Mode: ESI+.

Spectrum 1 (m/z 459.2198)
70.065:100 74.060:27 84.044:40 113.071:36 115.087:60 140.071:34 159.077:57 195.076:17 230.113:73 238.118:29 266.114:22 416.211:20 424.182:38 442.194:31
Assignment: Composition C18H31N6O8+; not identified further. Class: Polypeptides. Retention time: 79 s.
Annotated peaks: m/z 70.065 C4H8N+ | m/z 74.060 C3H8NO+ | m/z 84.044 C4H6NO+ | m/z 113.071 C5H9N2O+ | m/z 115.087 C5H11N2O+ | m/z 140.071 C7H10NO2+ | m/z 159.077 C6H11N2O3+ | m/z 195.076 C9H11N2O3+ | m/z 230.113 C9H16N3O4+ | m/z 238.118 C11H16N3O3+ | m/z 266.114 C12H16N3O4+ | m/z 416.211 C17H30N5O7+ loss of HNCO | m/z 424.182 C18H26N5O7+ loss of H2O + NH3 | m/z 442.194 C18H28N5O8+ loss of NH3

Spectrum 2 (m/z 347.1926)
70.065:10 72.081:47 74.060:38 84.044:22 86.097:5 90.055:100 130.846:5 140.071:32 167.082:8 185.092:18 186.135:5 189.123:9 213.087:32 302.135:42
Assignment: Composition C14H27N4O6+; not identified further. Retention time: 79 s.
Annotated peaks: m/z 70.065 C4H8N+ | m/z 72.081 C4H10N+ | m/z 74.060 C3H8NO+ | m/z 84.044 C4H6NO+ | m/z 86.097 C5H12N+ | m/z 90.055 C3H8NO2+ | m/z 140.071 C7H10NO2+ | m/z 167.082 C8H11N2O2+ | m/z 185.092 C8H13N2O3+ | m/z 189.123 C8H17N2O3+ | m/z 213.087 C9H13N2O4+ | m/z 302.135 C12H20N3O6+ loss of C2H7N

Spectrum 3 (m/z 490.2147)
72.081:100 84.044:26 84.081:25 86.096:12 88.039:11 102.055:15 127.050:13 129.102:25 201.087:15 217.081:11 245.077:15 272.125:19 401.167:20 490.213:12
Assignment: Ion C19H32N5O10+, likely [M+H]+ of C19H31N5O10; structure open. Class: Polypeptides. Retention time: 80 s.
Possible structures for C19H31N5O10 [M+H]+ (probability): CC(NC(=O)C(CCC(=O)O)NC(=O)C(CC(=O)O)NC(=O)CNC(=O)C(N)C(C)C)C(=O)O (in silico) (21%) | other (79%)
Annotated peaks: m/z 72.081 C4H10N+ | m/z 84.044 C4H6NO+ | m/z 84.081 C5H10N+ | m/z 86.096 C5H12N+ | m/z 88.039 C3H6NO2+ | m/z 102.055 C4H8NO2+ | m/z 127.050 C5H7N2O2+ | m/z 129.102 C6H13N2O+ | m/z 201.087 C8H13N2O4+ | m/z 217.081 C8H13N2O5+ | m/z 245.077 C9H13N2O6+ | m/z 272.125 C11H18N3O5+ | m/z 401.167 C16H25N4O8+ loss of C3H7NO2 | m/z 490.213 C19H32N5O10+ precursor

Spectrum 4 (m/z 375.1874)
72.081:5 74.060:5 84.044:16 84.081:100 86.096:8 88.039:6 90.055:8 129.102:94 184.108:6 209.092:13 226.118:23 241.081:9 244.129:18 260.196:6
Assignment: Ion C15H27N4O7+, likely [M+H]+ of C15H26N4O7; structure open. Retention time: 84 s.
Annotated peaks: m/z 72.081 C4H10N+ | m/z 74.060 C3H8NO+ | m/z 84.044 C4H6NO+ | m/z 84.081 C5H10N+ | m/z 86.096 C5H12N+ | m/z 88.039 C3H6NO2+ | m/z 90.055 C3H8NO2+ | m/z 129.102 C6H13N2O+ | m/z 184.108 C8H14N3O2+ | m/z 209.092 C10H13N2O3+ | m/z 226.118 C10H16N3O3+ | m/z 241.081 C10H13N2O5+ | m/z 244.129 C10H18N3O4+ | m/z 260.196 C12H26N3O3+

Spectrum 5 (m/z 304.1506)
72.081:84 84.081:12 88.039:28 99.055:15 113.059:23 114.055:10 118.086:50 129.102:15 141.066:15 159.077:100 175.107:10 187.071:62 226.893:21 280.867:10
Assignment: Ion C12H22N3O6+, likely [M+H]+ of C12H21N3O6; structure open. Retention time: 87 s.
Possible structures for C12H21N3O6 [M+H]+ (probability): Asp-Ala-Val, CC(NC(=O)C(N)CC(=O)O)C(=O)NC(C(=O)O)C(C)C (26%) | other (74%)
Annotated peaks: m/z 72.081 C4H10N+ | m/z 84.081 C5H10N+ | m/z 88.039 C3H6NO2+ | m/z 99.055 C4H7N2O+ | m/z 113.059 C6H9O2+ | m/z 114.055 C5H8NO2+ | m/z 118.086 C5H12NO2+ | m/z 129.102 C6H13N2O+ | m/z 141.066 C6H9N2O2+ | m/z 159.077 C6H11N2O3+ | m/z 175.107 C7H15N2O3+ | m/z 187.071 C7H11N2O4+

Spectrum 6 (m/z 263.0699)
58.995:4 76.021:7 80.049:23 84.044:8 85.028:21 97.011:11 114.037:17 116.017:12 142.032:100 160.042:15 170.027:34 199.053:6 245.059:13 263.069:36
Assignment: Composition C9H15N2O5S+; not identified further. Retention time: 87 s.
Possible structures for C9H16N2O6S [M+H-H2O]+ (probability): O=C(O)CCC(O)NC(CS)C(=O)NCC(=O)O (in silico) (16%) | other (84%)
Annotated peaks: m/z 58.995 C2H3S+ | m/z 76.021 C2H6NS+ | m/z 80.049 C5H6N+ | m/z 84.044 C4H6NO+ | m/z 85.028 C4H5O2+ | m/z 97.011 C5H5S+ | m/z 114.037 C5H8NS+ | m/z 116.017 C4H6NOS+ | m/z 142.032 C6H8NOS+ | m/z 160.042 C6H10NO2S+ | m/z 170.027 C7H8NO2S+ loss of C2H7NO3 | m/z 199.053 C8H11N2O2S+ loss of CH2O2 + H2O | m/z 245.059 C9H13N2O4S+ loss of H2O | m/z 263.069 C9H15N2O5S+ precursor

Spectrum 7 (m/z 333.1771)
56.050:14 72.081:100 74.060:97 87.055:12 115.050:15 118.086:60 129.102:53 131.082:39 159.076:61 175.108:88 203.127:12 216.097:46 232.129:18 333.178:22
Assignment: Ion C13H25N4O6+, likely [M+H]+ of C13H24N4O6; structure open. Class: Polypeptides. Retention time: 87 s.
Possible structures for C13H24N4O6 [M+H]+ (probability): CC(C)C(NC(=O)CNC(=O)CNC(=O)C(N)C(C)O)C(=O)O (in silico) (23%) | other (77%)
Annotated peaks: m/z 56.050 C3H6N+ | m/z 72.081 C4H10N+ | m/z 74.060 C3H8NO+ | m/z 87.055 C3H7N2O+ | m/z 115.050 C4H7N2O2+ | m/z 118.086 C5H12NO2+ | m/z 129.102 C6H13N2O+ | m/z 131.082 C5H11N2O2+ | m/z 159.076 C6H11N2O3+ | m/z 175.108 C7H15N2O3+ | m/z 203.127 C10H19O4+ | m/z 216.097 C8H14N3O4+ | m/z 232.129 C9H18N3O4+ | m/z 333.178 C13H25N4O6+ precursor

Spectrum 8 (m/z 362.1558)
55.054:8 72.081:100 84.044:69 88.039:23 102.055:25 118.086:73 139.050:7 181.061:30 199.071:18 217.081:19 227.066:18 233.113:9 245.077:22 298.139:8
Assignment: Ion C14H24N3O8+, likely [M+H]+ of C14H23N3O8; structure open. Retention time: 88 s.
Possible structures for C14H23N3O8 [M+H]+ (probability): Glu-Asp-Val, CC(C)C(NC(=O)C(CC(=O)O)NC(=O)C(N)CCC(=O)O)C(=O)O (48%) | other (52%)
Annotated peaks: m/z 55.054 C4H7+ | m/z 72.081 C4H10N+ | m/z 84.044 C4H6NO+ | m/z 88.039 C3H6NO2+ | m/z 102.055 C4H8NO2+ | m/z 118.086 C5H12NO2+ | m/z 139.050 C6H7N2O2+ | m/z 181.061 C8H9N2O3+ | m/z 199.071 C8H11N2O4+ | m/z 217.081 C8H13N2O5+ | m/z 227.066 C9H11N2O5+ | m/z 233.113 C9H17N2O5+ | m/z 245.077 C9H13N2O6+ | m/z 298.139 C13H20N3O5+ loss of CH2O2 + H2O

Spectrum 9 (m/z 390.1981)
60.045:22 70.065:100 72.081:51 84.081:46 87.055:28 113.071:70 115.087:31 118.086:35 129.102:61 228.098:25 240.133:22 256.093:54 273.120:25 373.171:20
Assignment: Ion C15H28N5O7+, likely [M+H]+ of C15H27N5O7; structure open. Class: Carboxylic acids and derivatives. Retention time: 88 s.
Possible structures for C15H27N5O7 [M+H]+ (probability): CC(C)C(NC(=O)C(CCCNC(N)=O)NC(=O)C(N)CC(=O)O)C(=O)O (in silico) (12%) | other (88%)
Annotated peaks: m/z 60.045 C2H6NO+ | m/z 70.065 C4H8N+ | m/z 72.081 C4H10N+ | m/z 84.081 C5H10N+ | m/z 87.055 C3H7N2O+ | m/z 113.071 C5H9N2O+ | m/z 115.087 C5H11N2O+ | m/z 118.086 C5H12NO2+ | m/z 129.102 C6H13N2O+ | m/z 228.098 C9H14N3O4+ | m/z 240.133 C11H18N3O3+ | m/z 256.093 C10H14N3O5+ | m/z 273.120 C10H17N4O5+ | m/z 373.171 C15H25N4O7+ loss of NH3

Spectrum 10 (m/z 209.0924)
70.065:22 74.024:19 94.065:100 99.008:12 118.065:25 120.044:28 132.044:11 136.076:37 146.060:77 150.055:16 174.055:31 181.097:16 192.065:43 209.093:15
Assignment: [M+H]+, C10H12N2O3, Nc1ccccc1C(=O)CC(N)C(=O)O, Kynurenine [level 2]. Retention time: 89 s.
Annotated peaks: m/z 74.024 C2H4NO2+ | m/z 94.065 C6H8N+ (piece *c1ccccc1N) | m/z 99.008 C4H3O3+ | m/z 118.065 C8H8N+ loss of C2H5NO3 | m/z 120.044 C7H6NO+ (piece *C(=O)c1ccccc1N) | m/z 132.044 C8H6NO+ loss of C2H7NO2 | m/z 136.076 C8H10NO+ (piece *CC(=O)c1ccccc1N) | m/z 146.060 C9H8NO+ loss of CH5NO2 | m/z 150.055 C8H8NO2+ loss of C2H5NO | m/z 174.055 C10H8NO2+ loss of H2O + NH3 | m/z 192.065 C10H10NO3+ loss of NH3 | m/z 209.093 C10H13N2O3+ precursor

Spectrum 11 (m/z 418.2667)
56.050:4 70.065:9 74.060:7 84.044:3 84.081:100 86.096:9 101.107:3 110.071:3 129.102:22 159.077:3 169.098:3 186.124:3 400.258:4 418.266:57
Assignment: Ion C18H36N5O6+, likely [M+H]+ of C18H35N5O6; structure open. Class: Polypeptides. Retention time: 90 s.
Possible structures for C18H35N5O6 [M+H]+ (probability): CC(C)CC(NC(=O)C(NC(=O)CNC(=O)C(N)CCCCN)C(C)O)C(=O)O (in silico) (7%) | CCC(C)C(NC(=O)C(NC(=O)CNC(=O)C(N)CCCCN)C(C)O)C(=O)O (in silico) (3%) | other (90%)
Annotated peaks: m/z 56.050 C3H6N+ | m/z 70.065 C4H8N+ | m/z 74.060 C3H8NO+ | m/z 84.081 C5H10N+ | m/z 86.096 C5H12N+ | m/z 129.102 C6H13N2O+ | m/z 400.258 C18H34N5O5+ loss of H2O | m/z 418.266 C18H36N5O6+ precursor

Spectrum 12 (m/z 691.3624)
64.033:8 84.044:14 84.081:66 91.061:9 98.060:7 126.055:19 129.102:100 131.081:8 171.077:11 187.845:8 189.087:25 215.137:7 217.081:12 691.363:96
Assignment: Composition C28H51N8O12+; not identified further. Class: Carboxylic acids and derivatives. Retention time: 90 s.
Annotated peaks: m/z 84.044 C4H6NO+ | m/z 84.081 C5H10N+ | m/z 98.060 C5H8NO+ | m/z 126.055 C6H8NO2+ | m/z 129.102 C6H13N2O+ | m/z 131.081 C5H11N2O2+ | m/z 171.077 C7H11N2O3+ | m/z 691.363 C28H51N8O12+ precursor

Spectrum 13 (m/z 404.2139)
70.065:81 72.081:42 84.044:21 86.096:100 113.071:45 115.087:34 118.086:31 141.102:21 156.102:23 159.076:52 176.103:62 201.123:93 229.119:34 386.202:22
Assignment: Ion C16H30N5O7+, likely [M+H]+ of C16H29N5O7; structure open. Class: Polypeptides. Retention time: 90 s.
Possible structures for C16H29N5O7 [M+H]+ (probability): CCC(C)C(NC(=O)C(N)CC(=O)O)C(=O)NC(CCCNC(N)=O)C(=O)O (in silico) (11%) | CC(C)CC(NC(=O)C(N)CC(=O)O)C(=O)NC(CCCNC(N)=O)C(=O)O (in silico) (3%) | other (86%)
Annotated peaks: m/z 70.065 C4H8N+ | m/z 72.081 C4H10N+ | m/z 84.044 C4H6NO+ | m/z 86.096 C5H12N+ | m/z 113.071 C5H9N2O+ | m/z 115.087 C5H11N2O+ | m/z 118.086 C5H12NO2+ | m/z 141.102 C7H13N2O+ | m/z 156.102 C8H14NO2+ | m/z 159.076 C6H11N2O3+ | m/z 176.103 C6H14N3O3+ | m/z 201.123 C9H17N2O3+ | m/z 229.119 C10H17N2O4+ | m/z 386.202 C16H28N5O6+ loss of H2O

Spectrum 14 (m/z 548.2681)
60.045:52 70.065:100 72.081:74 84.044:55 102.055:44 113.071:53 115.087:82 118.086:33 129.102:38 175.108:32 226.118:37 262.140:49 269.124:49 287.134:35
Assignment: Ion C21H38N7O10+, likely [M+H]+ of C21H37N7O10; structure open. Class: Polypeptides. Retention time: 91 s.
Possible structures for C21H37N7O10 [M+H]+ (probability): CC(C)C(NC(=O)CNC(=O)C(CO)NC(=O)C(CCCNC(N)=O)NC(=O)C(N)CCC(=O)O)C(=O)O (in silico) (12%) | other (88%)
Annotated peaks: m/z 60.045 C2H6NO+ | m/z 70.065 C4H8N+ | m/z 72.081 C4H10N+ | m/z 84.044 C4H6NO+ | m/z 102.055 C4H8NO2+ | m/z 113.071 C5H9N2O+ | m/z 115.087 C5H11N2O+ | m/z 118.086 C5H12NO2+ | m/z 129.102 C6H13N2O+ | m/z 175.108 C7H15N2O3+ | m/z 226.118 C10H16N3O3+

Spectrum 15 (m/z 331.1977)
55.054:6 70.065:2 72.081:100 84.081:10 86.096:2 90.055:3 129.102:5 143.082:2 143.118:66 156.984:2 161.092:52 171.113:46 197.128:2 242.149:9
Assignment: Ion C14H27N4O5+, likely [M+H]+ of C14H26N4O5; structure open. Class: Polypeptides. Retention time: 91 s.
Possible structures for C14H26N4O5 [M+H]+ (probability): CC(N)C(=O)NC(C(=O)NC(C)C(=O)NC(C)C(=O)O)C(C)C (in silico) (20%) | CC(NC(=O)C(C)NC(=O)C(C)NC(=O)C(N)C(C)C)C(=O)O (in silico) (3%) | other (77%)
Annotated peaks: m/z 55.054 C4H7+ | m/z 72.081 C4H10N+ | m/z 84.081 C5H10N+ | m/z 129.102 C6H13N2O+ | m/z 143.118 C7H15N2O+ | m/z 161.092 C6H13N2O3+ | m/z 171.113 C8H15N2O2+ | m/z 242.149 C11H20N3O3+ loss of C3H7NO2

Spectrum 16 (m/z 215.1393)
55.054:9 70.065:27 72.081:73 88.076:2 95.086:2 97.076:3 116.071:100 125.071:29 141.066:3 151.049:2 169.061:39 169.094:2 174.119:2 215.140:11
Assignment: [M+H]+ of Valylproline (C10H18N2O3); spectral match. C(N)(C(=O)N1CCCC1C(=O)O)C(C)C. Retention time: 96 s.
Annotated peaks: m/z 55.054 C4H7+ | m/z 70.065 C4H8N+ pyrrolinium (proline/pyrrolidine immonium) | m/z 72.081 C4H10N+ valine immonium | m/z 116.071 C5H10NO2+ (piece *N1CCCC1C(=O)O) | m/z 125.071 C6H9N2O+ loss of C4H10O2 | m/z 215.140 C10H19N2O3+ precursor

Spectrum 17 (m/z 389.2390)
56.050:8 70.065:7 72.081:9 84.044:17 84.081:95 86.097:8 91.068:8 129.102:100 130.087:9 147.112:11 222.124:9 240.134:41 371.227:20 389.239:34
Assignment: Ion C17H33N4O6+, likely [M+H]+ of C17H32N4O6; structure open. Class: Polypeptides. Retention time: 103 s.
Possible structures for C17H32N4O6 [M+H]+ (probability): Glu-Lys-Leu, CC(C)CC(NC(=O)C(CCCCN)NC(=O)C(N)CCC(=O)O)C(=O)O (15%) | Glu-Lys-Ile, CCC(C)C(NC(=O)C(CCCCN)NC(=O)C(N)CCC(=O)O)C(=O)O (5%) | other (80%)
Annotated peaks: m/z 56.050 C3H6N+ | m/z 70.065 C4H8N+ | m/z 72.081 C4H10N+ | m/z 84.044 C4H6NO+ | m/z 84.081 C5H10N+ | m/z 86.097 C5H12N+ | m/z 129.102 C6H13N2O+ | m/z 130.087 C6H12NO2+ | m/z 147.112 C6H15N2O2+ | m/z 240.134 C11H18N3O3+ | m/z 371.227 C17H31N4O5+ loss of H2O | m/z 389.239 C17H33N4O6+ precursor

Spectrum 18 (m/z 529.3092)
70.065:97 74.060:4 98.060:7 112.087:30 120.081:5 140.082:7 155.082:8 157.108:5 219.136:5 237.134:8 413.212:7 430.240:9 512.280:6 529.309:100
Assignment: Ion C22H41N8O7+, likely [M+H]+ of C22H40N8O7; structure open. Class: Polypeptides. Retention time: 103 s.
Possible structures for C22H40N8O7 [M+H]+ (probability): CC(C)C(NC(=O)C(NC(=O)CNC(=O)C1CCCN1C(=O)C(N)CCCNC(=N)N)C(C)O)C(=O)O (in silico) (11%) | other (89%)
Annotated peaks: m/z 70.065 C4H8N+ | m/z 74.060 C3H8NO+ | m/z 98.060 C5H8NO+ | m/z 112.087 C5H10N3+ | m/z 120.081 C8H10N+ | m/z 140.082 C6H10N3O+ | m/z 155.082 C7H11N2O2+ | m/z 157.108 C6H13N4O+ | m/z 413.212 C17H29N6O6+ | m/z 430.240 C17H32N7O6+ loss of C5H9NO | m/z 512.280 C22H38N7O7+ loss of NH3 | m/z 529.309 C22H41N8O7+ precursor

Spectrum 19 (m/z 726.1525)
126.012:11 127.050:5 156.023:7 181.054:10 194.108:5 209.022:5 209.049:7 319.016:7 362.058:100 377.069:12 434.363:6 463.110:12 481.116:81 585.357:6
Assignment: No confident match or formula. Retention time: 107 s.

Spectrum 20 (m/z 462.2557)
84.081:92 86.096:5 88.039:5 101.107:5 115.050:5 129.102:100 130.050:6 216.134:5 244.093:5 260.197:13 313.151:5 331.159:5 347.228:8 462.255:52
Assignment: Ion C19H36N5O8+, likely [M+H]+ of C19H35N5O8; structure open. Class: Polypeptides. Retention time: 110 s.
Possible structures for C19H35N5O8 [M+H]+ (probability): CC(C)CC(NC(=O)C(CCCCN)NC(=O)C(CO)NC(=O)C(N)CC(=O)O)C(=O)O (in silico) (14%) | CCC(C)C(NC(=O)C(CCCCN)NC(=O)C(CO)NC(=O)C(N)CC(=O)O)C(=O)O (in silico) (7%) | other (79%)
Annotated peaks: m/z 84.081 C5H10N+ | m/z 86.096 C5H12N+ | m/z 88.039 C3H6NO2+ | m/z 101.107 C5H13N2+ | m/z 115.050 C4H7N2O2+ | m/z 129.102 C6H13N2O+ | m/z 130.050 C5H8NO3+ | m/z 216.134 C9H18N3O3+ | m/z 244.093 C9H14N3O5+ | m/z 260.197 C12H26N3O3+ | m/z 313.151 C13H21N4O5+ | m/z 331.159 C13H23N4O6+ | m/z 347.228 C15H31N4O5+ | m/z 462.255 C19H36N5O8+ precursor

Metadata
Organism or sample type: Homo sapiens
Mass spectrometer: Q Exactive
Sample: treatment: before Trikafta; clinical group: cystic fibrosis
Title: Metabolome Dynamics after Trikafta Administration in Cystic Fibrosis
